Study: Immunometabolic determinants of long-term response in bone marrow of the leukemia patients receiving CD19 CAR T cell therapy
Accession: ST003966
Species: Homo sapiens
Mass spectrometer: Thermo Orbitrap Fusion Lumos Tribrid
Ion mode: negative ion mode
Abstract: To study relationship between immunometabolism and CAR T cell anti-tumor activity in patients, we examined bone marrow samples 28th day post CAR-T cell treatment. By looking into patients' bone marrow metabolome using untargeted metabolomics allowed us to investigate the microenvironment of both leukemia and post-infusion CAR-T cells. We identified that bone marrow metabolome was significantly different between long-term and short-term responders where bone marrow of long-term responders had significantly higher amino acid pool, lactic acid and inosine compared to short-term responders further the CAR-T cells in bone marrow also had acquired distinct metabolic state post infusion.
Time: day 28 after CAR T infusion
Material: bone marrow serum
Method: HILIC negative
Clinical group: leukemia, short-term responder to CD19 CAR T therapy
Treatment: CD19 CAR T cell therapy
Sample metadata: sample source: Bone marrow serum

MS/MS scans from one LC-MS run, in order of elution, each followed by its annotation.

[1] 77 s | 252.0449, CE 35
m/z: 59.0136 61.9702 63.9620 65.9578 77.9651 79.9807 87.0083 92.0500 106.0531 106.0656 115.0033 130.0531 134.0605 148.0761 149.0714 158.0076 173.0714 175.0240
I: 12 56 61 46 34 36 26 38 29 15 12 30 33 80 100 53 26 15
assignment: [C2H3O2-] - - - - - [C3H3O3-] [C6H6N-] [C6H6N2-•] [C7H8N-] - [C8H6N2-•] [C8H8NO-] [C9H10NO-] [C8H9N2O-] - [C10H9N2O- loss of HNO2S] -
Assignment: Best ion formula, uncertain: C10H10N3O3S-. Confidence 0.67.

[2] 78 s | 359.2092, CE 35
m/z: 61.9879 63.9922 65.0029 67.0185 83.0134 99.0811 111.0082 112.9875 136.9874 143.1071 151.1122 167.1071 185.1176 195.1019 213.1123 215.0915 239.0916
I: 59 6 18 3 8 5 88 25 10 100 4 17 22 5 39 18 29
assignment: - - [C4HO-] - [C4H3O2-] [C6H11O-] [C5H3O3-] [C4HO4-] - [C8H15O2-] - [C10H15O2-] [C10H17O3-] [C11H15O3-] [C11H17O4-] [C10H15O5-] -
Assignment: The ion is C18H31O7-. Class: Carboxylic acids and derivatives. Confidence 1.00.

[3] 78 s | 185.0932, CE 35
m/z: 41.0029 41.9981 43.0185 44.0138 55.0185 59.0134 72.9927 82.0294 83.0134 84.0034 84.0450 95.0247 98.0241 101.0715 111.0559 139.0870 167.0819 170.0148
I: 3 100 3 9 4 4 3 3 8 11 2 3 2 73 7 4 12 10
assignment: - [CNO-] - [CH2NO-] [C3H3O-] [C2H3O2-] - - [C4H3O2-] - - - - [C4H9N2O- loss of C4H4O2] [C5H7N2O- loss of C3H6O2] - [C8H11N2O2- loss of H2O] -
Assignment: C8H13N2O3-; most likely C8H14N2O3 as [M-H]-. No structure assigned. Class: Carboxylic acids and derivatives. Confidence 0.93.

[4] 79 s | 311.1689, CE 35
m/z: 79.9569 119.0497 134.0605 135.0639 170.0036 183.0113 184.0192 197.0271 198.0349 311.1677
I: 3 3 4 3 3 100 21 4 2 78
assignment: - - - - - [C8H7O3S-] [C8H8O3S-•] [C9H9O3S-] - [C17H27O3S- precursor]
Assignment: C17H27O3S-; most likely C17H28O3S as [M-H]-. No structure assigned. Class: Benzene and substituted derivatives. Confidence 0.99.
Ranked candidates for C17H28O3S [M-H]-: 0.13 4-undecan-3-ylbenzenesulfonic acid, CCCCCCCCC(CC)c1ccc(S(=O)(=O)O)cc1 | 0.11 4-undecan-6-ylbenzenesulfonic acid, CCCCCC(CCCCC)c1ccc(S(=O)(=O)O)cc1 | 0.07 C11-LAS, CCCCCCC(CCCC)c1ccc(S(=O)(=O)O)cc1 | 0.07 4-undecan-2-ylbenzenesulfonic acid, CCCCCCCCCC(C)c1ccc(S(=O)(=O)O)cc1 | 0.62 other

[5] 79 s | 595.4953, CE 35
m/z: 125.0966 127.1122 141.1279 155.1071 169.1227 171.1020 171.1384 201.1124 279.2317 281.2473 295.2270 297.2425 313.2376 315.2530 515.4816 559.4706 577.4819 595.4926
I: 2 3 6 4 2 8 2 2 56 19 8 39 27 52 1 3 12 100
assignment: [C8H13O-] [C8H15O-] [C9H17O-] [C9H15O2-] - [C9H15O3-] - - [C18H31O2-] [C18H33O2-] [C18H31O3-] [C18H33O3-] [C18H33O4-] [C18H35O4-] - [C36H63O4- loss of 2 H2O] [C36H65O5- loss of H2O] [C36H67O6- precursor]
Assignment: The ion is C36H67O6-. Confidence 0.98.

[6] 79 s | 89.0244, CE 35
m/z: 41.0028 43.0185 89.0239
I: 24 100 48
assignment: [C2HO- loss of CH4O2] [C2H3O- loss of CH2O2] [C3H5O3- precursor]
Assignment: The ion is C3H5O3-. Confidence 1.00.

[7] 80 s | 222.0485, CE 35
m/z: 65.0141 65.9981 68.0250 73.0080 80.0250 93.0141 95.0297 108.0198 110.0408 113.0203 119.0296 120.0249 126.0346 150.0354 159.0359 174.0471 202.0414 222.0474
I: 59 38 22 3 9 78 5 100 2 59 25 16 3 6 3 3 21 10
assignment: [C3HN2-] [C3NO-] - - [C3H2N3-] - [C6H4F-] [C4H2N3O-] - [C6H3F2-] [C8H4F-] [C7H3FN-] - [C8H5FNO- loss of C2HFN2] - - [C10H5FN3O- loss of HF] [C10H6F2N3O- precursor]
Assignment: The ion is C10H6F2N3O-. Confidence 1.00.

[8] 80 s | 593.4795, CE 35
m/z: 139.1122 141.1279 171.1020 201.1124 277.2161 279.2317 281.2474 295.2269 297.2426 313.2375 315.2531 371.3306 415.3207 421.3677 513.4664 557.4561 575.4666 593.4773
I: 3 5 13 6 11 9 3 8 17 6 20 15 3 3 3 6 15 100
assignment: [C9H15O-] [C9H17O-] [C9H15O3-] [C10H17O4-] [C18H29O2-] [C18H31O2-] [C18H33O2-] [C18H31O3-] [C18H33O3-] [C18H33O4-] [C18H35O4-] [C26H43O-] - [C27H49O3-] [C35H61O2- loss of CH4O4] [C36H61O4- loss of 2 H2O] [C36H63O5- loss of H2O] [C36H65O6- precursor]
Assignment: C36H65O6-; most likely C36H66O6 as [M-H]-. No structure assigned. Class: Fatty Acyls. Confidence 0.93.

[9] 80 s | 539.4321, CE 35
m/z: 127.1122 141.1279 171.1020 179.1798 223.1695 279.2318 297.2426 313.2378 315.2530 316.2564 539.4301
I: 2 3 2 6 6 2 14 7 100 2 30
assignment: - - - [C13H23-] [C14H23O2-] - [C18H33O3-] [C18H33O4-] [C18H35O4-] - [C32H59O6- precursor]
Assignment: The ion is C32H59O6-. Class: Fatty Acyls. Confidence 0.99.

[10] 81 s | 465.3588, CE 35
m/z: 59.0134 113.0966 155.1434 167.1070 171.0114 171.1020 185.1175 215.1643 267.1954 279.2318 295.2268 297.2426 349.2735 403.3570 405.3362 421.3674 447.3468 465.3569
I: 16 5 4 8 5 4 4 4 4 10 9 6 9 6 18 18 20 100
assignment: [C2H3O2-] [C7H13O-] [C10H19O-] [C10H15O2-] - [C9H15O3-] [C10H17O3-] [C12H23O3-] [C16H27O3-] [C18H31O2-] [C18H31O3-] [C18H33O3-] [C22H37O3-] [C27H47O2- loss of CH2O3] [C26H45O3- loss of C2H4O2] [C27H49O3- loss of CO2] [C28H47O4- loss of H2O] [C28H49O5- precursor]
Assignment: The ion is C28H49O5-. Confidence 1.00.

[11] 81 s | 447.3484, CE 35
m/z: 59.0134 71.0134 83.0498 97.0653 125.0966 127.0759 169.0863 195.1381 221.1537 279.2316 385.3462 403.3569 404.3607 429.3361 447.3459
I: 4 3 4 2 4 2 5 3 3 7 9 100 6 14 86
assignment: [C2H3O2-] - - - [C8H13O-] - [C9H13O3-] - - [C18H31O2-] [C27H45O- loss of CH2O3] [C27H47O2- loss of CO2] - [C28H45O3- loss of H2O] [C28H47O4- precursor]
Assignment: The ion is C28H47O4-. Class: Fatty Acyls. Confidence 1.00.

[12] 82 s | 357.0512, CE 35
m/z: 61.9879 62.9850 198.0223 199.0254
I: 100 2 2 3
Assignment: Best ion formula, uncertain: C12H13N4O7S-. Confidence 0.58.

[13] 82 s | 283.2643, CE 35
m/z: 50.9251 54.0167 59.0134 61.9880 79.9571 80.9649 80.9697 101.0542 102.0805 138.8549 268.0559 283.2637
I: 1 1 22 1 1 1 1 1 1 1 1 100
assignment: - - [C2H3O2-] - - - - - - - - [C18H35O2- precursor]
Assignment: C18H35O2-; most likely C18H36O2 as [M-H]-. No structure assigned. Confidence 0.97.

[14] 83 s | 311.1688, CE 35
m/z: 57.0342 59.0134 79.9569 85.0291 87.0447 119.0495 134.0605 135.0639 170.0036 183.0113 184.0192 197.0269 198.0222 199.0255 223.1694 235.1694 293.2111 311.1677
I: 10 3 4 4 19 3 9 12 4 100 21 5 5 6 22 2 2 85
assignment: [C3H5O-] - - - [C4H7O2-] - - - - [C8H7O3S-] [C8H8O3S-•] [C9H9O3S-] - - [C14H23O2- loss of C3H4OS] - - [C17H27O3S- precursor]
Assignment: C17H27O3S-; most likely C17H28O3S as [M-H]-. No structure assigned. Class: Benzene and substituted derivatives. Confidence 0.94.
Ranked candidates for C17H28O3S [M-H]-: 0.13 4-undecan-3-ylbenzenesulfonic acid, CCCCCCCCC(CC)c1ccc(S(=O)(=O)O)cc1 | 0.11 4-undecan-6-ylbenzenesulfonic acid, CCCCCC(CCCCC)c1ccc(S(=O)(=O)O)cc1 | 0.07 C11-LAS, CCCCCCC(CCCC)c1ccc(S(=O)(=O)O)cc1 | 0.07 4-undecan-2-ylbenzenesulfonic acid, CCCCCCCCCC(C)c1ccc(S(=O)(=O)O)cc1 | 0.62 other

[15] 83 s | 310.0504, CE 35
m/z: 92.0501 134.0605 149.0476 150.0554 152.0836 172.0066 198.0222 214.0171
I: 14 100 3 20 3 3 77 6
assignment: [C6H6N-] [C8H8NO-] - [C8H8NO2-] - - [C8H8NO3S-] [C8H8NO4S- loss of C4H4N2O]
Assignment: C12H12N3O5S-; most likely C12H13N3O5S as [M-H]-. No structure assigned. Confidence 0.99.
Ranked candidates for C12H13N3O5S [M-H]-: 0.32 N4-acetyl-5-hydroxysulfamethoxazole*, CC(=O)Nc1ccc(S(=O)(=O)Nc2cc(CO)on2)cc1 | 0.03 COc1cc(NS(=O)(=O)c2ccc(NC(C)=O)cc2)no1 (in silico) | 0.65 other

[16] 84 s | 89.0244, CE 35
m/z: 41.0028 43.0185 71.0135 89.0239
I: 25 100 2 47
assignment: [C2HO- loss of CH4O2] [C2H3O- loss of CH2O2] - [C3H5O3- precursor]
Assignment: The ion is C3H5O3-. Confidence 1.00.

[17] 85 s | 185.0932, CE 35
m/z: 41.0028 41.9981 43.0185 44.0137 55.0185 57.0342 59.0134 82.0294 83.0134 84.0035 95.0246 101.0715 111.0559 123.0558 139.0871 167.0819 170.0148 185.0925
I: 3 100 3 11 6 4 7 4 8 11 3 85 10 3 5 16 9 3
assignment: - [CNO-] - [CH2NO-] [C3H3O-] [C3H5O-] [C2H3O2-] [C4H4NO-] [C4H3O2-] - - [C4H9N2O- loss of C4H4O2] [C5H7N2O- loss of C3H6O2] - [C7H11N2O- loss of CH2O2] [C8H11N2O2- loss of H2O] - [C8H13N2O3- precursor]
Assignment: The ion is C8H13N2O3-. Confidence 0.97.

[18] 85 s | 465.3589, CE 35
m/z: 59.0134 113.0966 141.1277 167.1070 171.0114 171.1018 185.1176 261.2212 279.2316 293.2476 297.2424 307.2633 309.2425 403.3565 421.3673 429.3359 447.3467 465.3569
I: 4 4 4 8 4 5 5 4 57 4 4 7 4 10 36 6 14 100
assignment: [C2H3O2-] [C7H13O-] [C9H17O-] [C10H15O2-] - [C9H15O3-] [C10H17O3-] [C18H29O-] [C18H31O2-] [C19H33O2-] [C18H33O3-] [C20H35O2-] [C19H33O3-] [C27H47O2- loss of CH2O3] [C27H49O3- loss of CO2] [C28H45O3- loss of 2 H2O] [C28H47O4- loss of H2O] [C28H49O5- precursor]
Assignment: C28H49O5-; most likely C28H50O5 as [M-H]-. No structure assigned. Confidence 0.93.

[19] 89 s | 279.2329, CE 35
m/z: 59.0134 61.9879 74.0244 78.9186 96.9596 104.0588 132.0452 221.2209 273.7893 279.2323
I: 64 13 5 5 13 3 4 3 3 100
assignment: [C2H3O2-] - - - - - - - - [C18H31O2- precursor]
Assignment: The ion is C18H31O2-. Confidence 0.95.

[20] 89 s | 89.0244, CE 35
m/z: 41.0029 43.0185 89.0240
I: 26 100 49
assignment: [C2HO- loss of CH4O2] [C2H3O- loss of CH2O2] [C3H5O3- precursor]
Assignment: The ion is C3H5O3-. Confidence 1.00.

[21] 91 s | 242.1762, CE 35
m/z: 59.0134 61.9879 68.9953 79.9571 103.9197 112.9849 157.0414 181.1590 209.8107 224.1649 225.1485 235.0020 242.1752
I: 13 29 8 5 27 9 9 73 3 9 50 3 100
assignment: [C2H3O2-] - - - - - - [C12H21O- loss of CH3NO2] - [C13H22NO2- loss of H2O] [C13H21O3- loss of NH3] - [C13H24NO3- precursor]
Assignment: The ion is C13H24NO3-. Confidence 1.00.

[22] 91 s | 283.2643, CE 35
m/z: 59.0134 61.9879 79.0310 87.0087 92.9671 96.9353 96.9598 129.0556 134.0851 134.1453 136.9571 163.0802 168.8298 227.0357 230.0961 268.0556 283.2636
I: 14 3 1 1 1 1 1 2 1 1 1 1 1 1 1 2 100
assignment: [C2H3O2-] - - - - - - - - - - - - - - - [C18H35O2- precursor]
Assignment: The ion is C18H35O2-. Confidence 0.98.

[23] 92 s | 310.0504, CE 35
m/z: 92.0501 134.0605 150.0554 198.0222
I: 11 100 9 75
assignment: [C6H6N-] [C8H8NO-] [C8H8NO2-] [C8H8NO3S-]
Assignment: C12H12N3O5S-; most likely C12H13N3O5S as [M-H]-. No structure assigned. Class: Benzene and substituted derivatives. Confidence 0.99.
Ranked candidates for C12H13N3O5S [M-H]-: 0.32 N4-acetyl-5-hydroxysulfamethoxazole*, CC(=O)Nc1ccc(S(=O)(=O)Nc2cc(CO)on2)cc1 | 0.03 COc1cc(NS(=O)(=O)c2ccc(NC(C)=O)cc2)no1 (in silico) | 0.65 other

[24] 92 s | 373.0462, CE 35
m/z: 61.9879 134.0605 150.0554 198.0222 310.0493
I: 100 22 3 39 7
assignment: - [C8H8NO-] - [C8H8NO3S-] -
Assignment: The ion is best explained as C12H13N4O8S-.

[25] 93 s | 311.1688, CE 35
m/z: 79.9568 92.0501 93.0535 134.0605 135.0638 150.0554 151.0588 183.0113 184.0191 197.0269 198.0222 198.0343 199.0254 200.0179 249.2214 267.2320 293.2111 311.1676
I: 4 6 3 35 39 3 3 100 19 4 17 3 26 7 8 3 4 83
assignment: - - - - - - - [C8H7O3S-] [C8H8O3S-•] - - - - - - - - [C17H27O3S- precursor]
Assignment: C17H27O3S-; most likely C17H28O3S as [M-H]-. No structure assigned. Confidence 1.00.
Ranked candidates for C17H28O3S [M-H]-: 0.05 4-undecan-2-ylbenzenesulfonic acid, CCCCCCCCCC(C)c1ccc(S(=O)(=O)O)cc1 | 0.05 4-undecan-3-ylbenzenesulfonic acid, CCCCCCCCC(CC)c1ccc(S(=O)(=O)O)cc1 | 0.03 4-undecan-6-ylbenzenesulfonic acid, CCCCCC(CCCCC)c1ccc(S(=O)(=O)O)cc1 | 0.87 other

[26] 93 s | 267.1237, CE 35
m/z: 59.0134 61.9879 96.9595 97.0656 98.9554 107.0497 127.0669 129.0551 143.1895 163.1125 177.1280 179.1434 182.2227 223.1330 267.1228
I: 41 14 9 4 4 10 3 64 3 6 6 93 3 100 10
assignment: [C2H3O2-] - - [C6H9O-] - [C7H7O-] - [C6H9O3-] - [C11H15O-] [C12H17O- loss of C2H2O4] [C12H19O- loss of C2O4] - [C13H19O3- loss of CO2] [C14H19O5- precursor]
Assignment: The ion is C14H19O5-. Confidence 1.00.

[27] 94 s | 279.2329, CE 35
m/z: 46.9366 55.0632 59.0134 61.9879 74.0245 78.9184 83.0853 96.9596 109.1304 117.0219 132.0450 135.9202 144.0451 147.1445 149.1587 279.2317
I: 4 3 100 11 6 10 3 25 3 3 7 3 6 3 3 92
assignment: - - [C2H3O2-] - - - - - - - - - - - - [C18H31O2- precursor]
Assignment: The ion is C18H31O2-. Confidence 0.95.

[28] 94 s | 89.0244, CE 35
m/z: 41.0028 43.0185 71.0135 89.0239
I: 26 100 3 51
assignment: [C2HO- loss of CH4O2] [C2H3O- loss of CH2O2] - [C3H5O3- precursor]
Assignment: The ion is C3H5O3-. Confidence 1.00.

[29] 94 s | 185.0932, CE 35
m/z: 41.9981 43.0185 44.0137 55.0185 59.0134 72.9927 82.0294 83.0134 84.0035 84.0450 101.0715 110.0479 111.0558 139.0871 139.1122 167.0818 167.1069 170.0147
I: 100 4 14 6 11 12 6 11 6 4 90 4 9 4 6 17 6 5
assignment: [CNO-] [C2H3O-] [CH2NO-] [C3H3O-] [C2H3O2-] [C2HO3-] [C4H4NO-] [C4H3O2-] - - [C4H9N2O- loss of C4H4O2] - [C5H7N2O- loss of C3H6O2] [C7H11N2O- loss of CH2O2] - [C8H11N2O2- loss of H2O] - -
Assignment: C8H13N2O3-; most likely C8H14N2O3 as [M-H]-. No structure assigned. Confidence 0.93.
